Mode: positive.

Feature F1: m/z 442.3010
(75.044 5) "C3H7O2+"
(81.070 19) "C6H9+"
(83.049 100) "C5H7O+"
(85.029 4) "C4H5O2+"
(85.065 7) "C5H9O+"
(87.044 20) "C4H7O2+"
(97.065 9) "C6H9O+"
(99.044 7) "C5H7O2+"
(101.060 12) "C5H9O2+"
(109.065 9) "C7H9O+"
(111.080 4) "C7H11O+"
(115.075 26) "C6H11O2+"
(117.091 5) "C6H13O2+"
(127.075 55) "C7H11O2+"
(129.091 13) "C7H13O2+"
(133.086 4) "C6H13O3+"
(141.091 29) "C8H13O2+"
(157.086 5) "C8H13O3+"
(159.102 8) "C8H15O3+"
(217.143 5) "C11H21O4+"
(425.274 24) "C20H41O9+"
C20H44NO9+; most likely C20H40O9 as [M+NH4]+. No structure assigned. (p = 0.82). RT 5.5 min.

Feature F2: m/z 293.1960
(79.054 6) "C6H7+"
(81.070 51) "C6H9+"
(83.049 78) "C5H7O+"
(85.029 7) "C4H5O2+"
(85.065 8) "C5H9O+"
(87.044 43) "C4H7O2+"
(99.044 17) "C5H7O2+"
(101.060 16) "C5H9O2+"
(109.065 14) "C7H9O+"
(127.075 100) "C7H11O2+"
(129.091 23) "C7H13O2+"
(141.091 12) "C8H13O2+"
(145.086 4) "C7H13O3+"
(159.102 15) "C8H15O3+"
C14H29O6+; most likely C14H28O6 as [M+H]+. No structure assigned. (p = 0.97). RT 5.7 min.

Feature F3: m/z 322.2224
(75.044 27) "C3H7O2+"
(83.049 6) "C5H7O+"
(87.044 17) "C4H7O2+"
(97.065 17) "C6H9O+"
(101.060 8) "C5H9O2+"
(111.044 7) "C6H7O2+"
(113.060 25) "C6H9O2+"
(115.075 41) "C6H11O2+"
(129.055 100) "C6H9O3+"
(131.070 34) "C6H11O3+"
(164.107 15) "C10H14NO+"
(187.096 18)
(189.112 51) "C9H17O4+"
(247.154 23) "C12H23O5+"
(305.196 69) "C15H29O6+"
(322.222 18) "C15H32NO6+ precursor"
C15H32NO6+; most likely C15H28O6 as [M+NH4]+. No structure assigned. (p = 0.97). RT 5.8 min.

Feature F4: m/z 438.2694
(83.049 9) "C5H7O+"
(87.044 7) "C4H7O2+"
(97.065 20) "C6H9O+"
(115.075 100) "C6H11O2+"
(127.075 14) "C7H11O2+"
(201.112 5) "C10H17O4+"
C20H40NO9+; most likely C20H36O9 as [M+NH4]+. No structure assigned. (p = 0.93). RT 5.8 min.

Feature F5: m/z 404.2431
(84.081 9) "C5H10N+"
(102.091 20) "C5H12NO+"
(107.049 1) "C7H7O+"
(135.080 16) "C9H11O+"
(173.096 10) "C12H13O+"
(209.117 7) "C12H17O3+"
(386.232 1) "C23H32NO4+"
(404.243 100) "C23H34NO5+ precursor"
C23H34NO5+; most likely C23H33NO5 as [M+H]+. No structure assigned. Class: Benzene and substituted derivatives. (p = 0.98). RT 5.8 min.
Candidates for C23H33NO5 [M+H]+, with the chance of each: CN(C)CC(O)COc1ccc(C(C)(C)c2ccc(OCC(O)CO)cc2)cc1 (in silico) (10%); CCNCC(O)COc1ccc(C(C)(C)c2ccc(OCC(O)CO)cc2)cc1 (in silico) (9%); not listed (81%)

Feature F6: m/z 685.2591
(79.054 4) "C6H7+"
(81.070 21) "C6H9+"
(83.049 100) "C5H7O+"
(85.029 5) "C4H5O2+"
(85.065 6) "C5H9O+"
(87.044 18) "C4H7O2+"
(89.006 5) "C3H5OS+"
(99.044 9) "C5H7O2+"
(101.060 21) "C5H9O2+"
(104.983 54) "C2HO5+"
(109.065 14) "C7H9O+"
(115.075 7) "C6H11O2+"
(117.091 4) "C6H13O2+"
(120.995 11) "C3H5O3S+"
(125.060 7) "C7H9O2+"
(127.075 47) "C7H11O2+"
(129.091 15) "C7H13O2+"
(139.006 28) "C3H7O4S+"
(141.091 16) "C8H13O2+"
(151.006 10) "C4H7O4S+"
(157.017 7) "C3H9O5S+"
(159.102 7) "C8H15O3+"
(161.009 5)
(163.025 6)
(169.017 7) "C4H9O5S+"
(179.020 12)
(197.048 7) "C6H13O5S+"
(207.032 17) "C7H11O5S+"
(237.062 5) "C9H9N4O4+"
(265.074 11) "C10H17O6S+"
(373.153 4)
(667.248 6) "C26H43N4O14S+"
(685.257 5) "C26H45N4O15S+ precursor"
Formula only (level 4): C26H44N4O15S, [M+H]+. RT 5.9 min.

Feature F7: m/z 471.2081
(81.070 24) "C6H9+"
(83.049 100) "C5H7O+"
(85.065 8) "C5H9O+"
(87.044 22) "C4H7O2+"
(89.006 6)
(99.044 9) "C5H7O2+"
(101.060 14) "C5H9O2+"
(104.983 79) "C2HO5+"
(109.065 7) "C7H9O+"
(115.075 4) "C6H11O2+"
(127.075 49) "C7H11O2+"
(129.091 14) "C7H13O2+"
(141.091 23) "C8H13O2+"
(159.102 12) "C8H15O3+"
(161.009 5) "C5H5O6+"
(163.025 6) "C5H7O6+"
(179.020 5) "C5H7O7+"
(217.143 4) "C11H21O4+"
(235.154 7) "C11H23O5+"
(311.206 5) "C14H31O7+"
(471.208 8) "C19H35O13+ precursor"
Precursor ion composition C19H35O13+; no structure assigned. RT 5.9 min.

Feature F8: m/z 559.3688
(75.044 6) "C3H7O2+"
(81.070 23) "C6H9+"
(83.049 100) "C5H7O+"
(85.028 4) "C4H5O2+"
(85.065 8) "C5H9O+"
(87.044 23) "C4H7O2+"
(99.044 9) "C5H7O2+"
(101.060 14) "C5H9O2+"
(109.065 9) "C7H9O+"
(111.080 5) "C7H11O+"
(115.075 9) "C6H11O2+"
(117.091 13) "C6H13O2+"
(127.075 61) "C7H11O2+"
(129.091 16) "C7H13O2+"
(133.086 4) "C6H13O3+"
(141.091 24) "C8H13O2+"
(157.086 6) "C8H13O3+"
(159.102 11) "C8H15O3+"
(217.143 6) "C11H21O4+"
(559.370 4) "C26H55O12+ precursor"
The ion is C26H55O12+. Another ion of the same compound would help confirm this. (p = 0.91). RT 5.9 min.

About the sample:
Source given for the study: environmental samples
Acquired on: Q Exactive
Preparation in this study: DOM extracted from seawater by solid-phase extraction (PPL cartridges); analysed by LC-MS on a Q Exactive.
Setting: coral reef
Extract: solid-phase extraction (PPL)
Material: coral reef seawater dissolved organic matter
Method: Q Exactive LC-MS
Dataset: DOM - Curacao Coral Reef
